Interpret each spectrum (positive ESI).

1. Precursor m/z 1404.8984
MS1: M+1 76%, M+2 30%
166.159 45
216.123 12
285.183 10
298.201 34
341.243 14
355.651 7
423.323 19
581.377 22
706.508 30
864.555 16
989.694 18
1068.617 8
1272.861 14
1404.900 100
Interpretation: Unknown. tR 186 s. Collision energy 30.

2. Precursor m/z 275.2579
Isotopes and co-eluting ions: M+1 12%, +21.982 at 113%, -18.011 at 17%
57.070 68 C4H9+
71.086 100 C5H11+
85.101 72 C6H13+
266.796 43
Interpretation: C16H35O3+; most likely C16H34O3 as [M+H]+. No structure assigned. tR 184 s. Collision energy 30.

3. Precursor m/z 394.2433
57.070 31 C4H9+
71.040 26
71.085 47 C5H11+
85.101 38 C6H13+
89.060 96 C4H9O2+
123.116 36 C9H15+
133.086 56 C6H13O3+
195.123 100 C8H19O5+
316.805 25
Interpretation: The ion is C18H36NO8+. Another ion of the same compound would help confirm this. tR 192 s. Collision energy 30.

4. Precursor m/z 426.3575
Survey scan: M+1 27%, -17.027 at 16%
60.081 13 C3H10N+
85.028 87 C4H5O2+
88.027 6
88.112 10 C5H14N+
265.253 8 C18H33O+
284.314 6
426.358 100 C25H48NO4+ (precursor)
Interpretation: The ion is C25H48NO4+. Likely class: Fatty Acyls. tR 187 s. Collision energy 30.

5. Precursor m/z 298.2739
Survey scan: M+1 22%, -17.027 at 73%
62.060 100 C2H8NO+
83.055 17
192.777 19
256.265 21
298.274 21 C18H36NO2+ (precursor)
Interpretation: The ion is C18H36NO2+. tR 194 s. Collision energy 30.

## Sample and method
Organism or sample type: Caenorhabditis elegans
MS platform: Thermo Orbitrap ID-X Tribrid
Method: positive mode lipidomics, C18
Genotype: osm-8(dr170) mutant
Time: day 1 adult
Medium: NGM plates with OP50, 51 mM NaCl
Material: whole worms (day 1 adults)
This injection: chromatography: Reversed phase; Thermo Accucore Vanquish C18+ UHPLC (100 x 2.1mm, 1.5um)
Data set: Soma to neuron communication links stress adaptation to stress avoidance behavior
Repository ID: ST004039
